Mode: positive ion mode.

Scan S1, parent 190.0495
>20%: m/z 116.050 [C8H6N+ loss of C2H2O3] 162.055 [C9H8NO2+ loss of CO] 190.049 [C10H8NO3+ precursor]
<20%: m/z 72.937 78.095 88.952 116.966 126.908 149.023 [C8H5O3+ loss of C2H3N] 166.988 167.976 169.034
Call: Ion C10H8NO3+, likely [M+H]+ of C10H7NO3; structure open. tR 8.2 min. Collision energy 40.
Chance of each structure for C10H7NO3 [M+H]+: Kynurenic acid, O=C(O)c1cc(=O)c2ccccc2[nH]1, p=0.49; 8-hydroxy-2-quinolinecarboxylic acid, O=C(O)c1ccc2cccc(O)c2n1, p=0.06; something else, p=0.45

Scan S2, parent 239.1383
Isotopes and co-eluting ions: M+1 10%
>20%: m/z 84.081 [C5H10N+] 134.096 [C9H12N+] 148.112 [C10H14N+ loss of C2H5NO3] 175.123 [C11H15N2+ loss of CH2O2 + H2O] 211.144 [C11H19N2O2+ loss of CO]
<20%: m/z 56.050 [C3H6N+] 67.055 [C5H7+] 82.065 [C5H8N+] 92.076 94.065 [C6H8N+] 130.086 [C6H12NO2+] 166.123 [C10H16NO+ loss of C2H3NO2] 176.126 239.140 [C12H19N2O3+ precursor]
Call: Ion C12H19N2O3+, likely [M+H]+ of C12H18N2O3; structure open. tR 8.2 min. Collision energy 40.

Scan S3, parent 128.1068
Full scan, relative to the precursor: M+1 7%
>20%: m/z 86.096 [C5H12N+ loss of C2H2O]
<20%: m/z 55.055 69.070 83.086 87.100 128.107 [C7H14NO+ precursor]
Call: Ion formula C7H14NO+; adduct and structure open. tR 8.2 min. Collision energy 40.
Chance of each structure for C7H15NO2 [M+H-H2O]+: 3-Amino-5-methylhexanoic acid, CC(C)CC(N)CC(=O)O, p=0.20; something else, p=0.80

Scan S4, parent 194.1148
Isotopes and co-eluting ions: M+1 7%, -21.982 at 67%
>20%: m/z 76.039 [C2H6NO2+] 91.054 [C7H7+] 135.044 194.116 [C9H17NNaO2+ precursor]
<20%: m/z 58.065 [C3H8N+] 136.071 141.970 142.831 164.989
Call: Ion formula C9H17NNaO2+; adduct and structure open. This ion alone may not settle the call. tR 8.3 min. Collision energy 40.

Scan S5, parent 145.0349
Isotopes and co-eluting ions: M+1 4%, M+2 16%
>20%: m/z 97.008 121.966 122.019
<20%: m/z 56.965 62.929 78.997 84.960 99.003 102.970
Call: Unassigned. tR 8.3 min. Collision energy 40.

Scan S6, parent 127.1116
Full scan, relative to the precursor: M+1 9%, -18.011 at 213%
>20%: m/z 57.070 [C4H9+ loss of C4H6O] 67.054 [C5H7+ loss of C3H8O] 69.070 [C5H9+ loss of C3H6O] 81.070 [C6H9+ loss of C2H6O] 109.101 [C8H13+ loss of H2O]
<20%: m/z 55.018 55.055 [C4H7+ loss of C4H8O] 56.965 57.034 64.955 68.058 79.054 83.086 [C6H11+ loss of C2H4O] 84.960 92.018 102.970 109.065 110.105
Call: Ion formula C8H15O+; adduct and structure open. tR 8.5 min. Collision energy 40.

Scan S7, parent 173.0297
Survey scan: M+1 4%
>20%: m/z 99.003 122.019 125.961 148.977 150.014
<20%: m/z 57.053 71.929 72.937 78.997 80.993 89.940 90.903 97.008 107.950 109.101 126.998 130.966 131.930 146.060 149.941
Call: No confident match or formula. tR 8.6 min. Collision energy 40.

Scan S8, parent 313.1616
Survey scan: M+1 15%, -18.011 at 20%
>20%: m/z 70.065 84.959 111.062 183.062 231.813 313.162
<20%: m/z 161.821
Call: Unassigned. tR 8.8 min. Collision energy 40.

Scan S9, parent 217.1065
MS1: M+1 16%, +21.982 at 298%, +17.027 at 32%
>20%: m/z 83.049 [C5H7O+] 111.044 [C6H7O2+] 155.071 [C8H11O3+ loss of C2H6O2] 173.081 [C8H13O4+ loss of C2H4O] 217.107 [C10H17O5+ precursor]
<20%: m/z 55.055 [C4H7+] 129.054 [C6H9O3+ loss of C4H8O2] 152.938 184.948
Call: Ion C10H17O5+, likely [M+H]+ of C10H16O5; structure open. tR 8.9 min. Collision energy 40.
Chance of each structure: Lactone G (AA-DEG), O=C1CCCCC(=O)OCCOCCO1 as [M+H]+, p=0.30; bis(2-hydroxyethyl) hexanedioate, O=C(CCCCC(=O)OCCO)OCCO as [M+H-H2O]+, p=0.17; something else, p=0.53

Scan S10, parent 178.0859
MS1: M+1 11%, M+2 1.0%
>20%: m/z 132.081 [C9H10N+ loss of CH2O2]
<20%: m/z 106.065 117.057 133.084 178.086 [C10H12NO2+ precursor]
Call: Ion C10H12NO2+, likely [M+H]+ of C10H11NO2; structure open. tR 9.1 min. Collision energy 40.
Chance of each structure for C10H11NO2 [M+H]+: 1,2,3,4-tetrahydroquinoline-2-carboxylic acid, O=C(O)C1CCc2ccccc2N1, p=0.44; 1,2,3,4-tetrahydroquinolin-2-yl formate, O=COC1CCc2ccccc2N1, p=0.04; something else, p=0.52

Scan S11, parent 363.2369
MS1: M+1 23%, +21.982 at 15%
>20%: m/z 81.070 [C6H9+] 121.064 [C8H9O+] 123.081 [C8H11O+] 291.194 [C18H27O3+ loss of H8O4]
<20%: m/z 73.948 79.054 [C6H7+] 95.049 [C6H7O+]
Call: Tentative composition C18H35O7+. This ion alone may not settle the call. tR 9.1 min. Collision energy 40.

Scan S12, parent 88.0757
>20%: m/z 70.065 [C4H8N+ loss of H2O] 88.076 [C4H10NO+ precursor]
<20%: m/z 55.054 58.065 [C3H8N+ loss of CH2O] 60.045 [C2H6NO+ loss of C2H4] 71.013 71.049 [C4H7O+ loss of NH3] 72.081
Call: Ion C4H10NO+, likely [M+H]+ of C4H9NO; structure open. tR 9.1 min. Collision energy 40.
Chance of each structure for C4H9NO [M+H]+: 3-aminobut-3-en-2-ol, C=C(N)C(C)O, p=0.12; 1-aminobut-3-en-1-ol, C=CCC(N)O, p=0.04; 2-methylazetidin-2-ol, CC1(O)CCN1, p=0.04; something else, p=0.80

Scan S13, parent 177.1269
>20%: m/z 59.049 [C3H7O+] 131.086 [C10H11+ loss of C2H6O] 132.080 177.127 [C12H17O+ precursor]
<20%: m/z 55.935 56.965 91.054 [C7H7+ loss of C5H10O] 92.083 117.070 [C9H9+ loss of C3H8O] 153.957 159.117 [C12H15+ loss of H2O]
Call: Ion formula C12H17O+; adduct and structure open. tR 9.2 min. Collision energy 40.

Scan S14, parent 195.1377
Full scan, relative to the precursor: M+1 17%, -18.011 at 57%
>20%: m/z 56.965 72.937 79.054 [C6H7+] 93.070 [C7H9+] 107.085 [C8H11+ loss of C4H8O2] 113.964 131.975 135.044 135.117 [C10H15+ loss of C2H4O2]
<20%: m/z 51.940 67.935 81.070 [C6H9+] 83.049 [C5H7O+] 84.960 90.948 91.054 [C7H7+] 149.962 175.028 178.876
Call: Ion formula C12H19O2+; adduct and structure open. tR 9.2 min. Collision energy 40.
Chance of each structure for C12H18O2 [M+H]+: Myrtenyl acetate, CC(=O)OCC1=CCC2CC1C2(C)C, p=0.07; (2,6-dimethyl-6-bicyclo[3.1.1]hept-2-enyl)methyl acetate, CC(=O)OCC1(C)C2CC=C(C)C1C2, p=0.03; something else, p=0.90

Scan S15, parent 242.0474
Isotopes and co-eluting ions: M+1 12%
>20%: m/z 144.081 [C10H10N+ loss of H2O4S]
<20%: m/z 50.030 65.888 117.070 [C9H9+] 130.065 143.073 144.994 145.065 145.084 172.087 242.049 [C10H12NO4S+ precursor]
Call: Level 4: C10H11NO4S | [M+H]+. tR 9.3 min. Collision energy 40.

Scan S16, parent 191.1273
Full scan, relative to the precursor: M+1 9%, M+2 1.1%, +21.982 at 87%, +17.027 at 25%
>20%: m/z 73.065 [C4H9O+] 101.060 [C5H9O2+ loss of C4H10O2]
<20%: m/z 56.965 57.070 [C4H9+] 74.068 102.063 142.017 160.028 178.039
Call: Ion C9H19O4+, likely [M+H]+ of C9H18O4; structure open. tR 9.4 min. Collision energy 40.
Chance of each structure for C9H18O4 [M+H]+: 1-(1-methoxypropan-2-yloxy)propan-2-yl acetate, COCC(C)OCC(C)OC(C)=O, p=0.43; 2-(1-methoxypropan-2-yloxy)propyl acetate, COCC(C)OC(C)COC(C)=O, p=0.06; 2-(2-methoxypropoxy)propyl acetate, COC(C)COC(C)COC(C)=O, p=0.04; something else, p=0.47

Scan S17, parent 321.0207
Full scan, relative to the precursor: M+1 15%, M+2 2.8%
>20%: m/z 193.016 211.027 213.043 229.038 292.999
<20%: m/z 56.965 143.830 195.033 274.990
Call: Not annotated. tR 9.4 min. Collision energy 40.

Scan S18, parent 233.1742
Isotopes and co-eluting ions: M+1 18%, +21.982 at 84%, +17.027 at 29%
>20%: m/z 57.034 [C3H5O+] 59.049 [C3H7O+]
<20%: m/z 92.082 94.099 104.133
Call: Ion formula C12H25O4+; adduct and structure open. tR 9.7 min. Collision energy 40.
Chance of each structure: Tetrapropylene glycol, CC(O)COC(C)COC(C)COC(C)CO as [M+H-H2O]+, p=0.07; CC=COC(C)COCC(C)OCC(C)O as [M+H]+ (in silico), p=0.03; something else, p=0.90

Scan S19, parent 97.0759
>20%: m/z 56.050 [C3H6N+ loss of C2H3N]
<20%: m/z 56.965 57.045 [C2H5N2+ loss of C3H4] 97.076 [C5H9N2+ precursor]
Call: Ion formula C5H9N2+; adduct and structure open. tR 9.8 min. Collision energy 40.

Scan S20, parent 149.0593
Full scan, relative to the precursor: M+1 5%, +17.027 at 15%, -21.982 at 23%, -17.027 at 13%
>20%: m/z 105.034 [C7H5O+ loss of C2H4O] 149.059 [C9H9O2+ precursor]
<20%: m/z 59.050 73.065 122.020 125.960 138.078
Call: Ion formula C9H9O2+; adduct and structure open. tR 9.8 min. Collision energy 40.
Chance of each structure: 2-Hydroxyethyl benzoate, O=C(OCCO)c1ccccc1 as [M+H-H2O]+, p=0.22; Vinyl benzoate, C=COC(=O)c1ccccc1 as [M+H]+, p=0.05; Cinnamic acid, O=C(O)C=Cc1ccccc1 as [M+H]+, p=0.04; something else, p=0.69

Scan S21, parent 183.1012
>20%: m/z 113.964 123.080 [C8H11O+ loss of C2H4O2] 131.974
<20%: m/z 56.943 67.054 72.937 90.948 95.086 119.085 124.084 137.096 [C9H13O+ loss of CH2O2] 159.969 183.101 [C10H15O3+ precursor]
Call: Ion formula C10H15O3+; adduct and structure open. tR 9.9 min. Collision energy 40.

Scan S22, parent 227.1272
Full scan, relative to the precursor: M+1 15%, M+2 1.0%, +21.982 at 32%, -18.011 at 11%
>20%: m/z 84.960 123.080 [C8H11O+] 149.096 [C10H13O+ loss of C2H6O3] 163.112 [C11H15O+ loss of CH2O2 + H2O] 183.101 [C10H15O3+ loss of C2H4O] 209.117 [C12H17O3+ loss of H2O]
<20%: m/z 55.018 55.935 56.965 67.055 79.054 93.070 [C7H9+] 102.970 107.085 109.102 116.972 116.997 117.980 118.968 119.975 135.081 [C9H11O+ loss of C3H8O3] 163.003 167.107 [C10H15O2+ loss of C2H4O2]
Call: Ion C12H19O4+, likely [M+H]+ of C12H18O4; structure open. tR 9.9 min. Collision energy 40.
Chance of each structure for C12H18O4 [M+H]+: 12-hydroxyjasmonic acid, O=C(O)CC1CCC(=O)C1CC=CCCO, p=0.10; Cc1c(CCC(=O)O)oc(CC(C)O)c1C (in silico), p=0.03; something else, p=0.87

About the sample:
Species: Canis lupus familiaris
Acquired on: Thermo Q Exactive Orbitrap
Sample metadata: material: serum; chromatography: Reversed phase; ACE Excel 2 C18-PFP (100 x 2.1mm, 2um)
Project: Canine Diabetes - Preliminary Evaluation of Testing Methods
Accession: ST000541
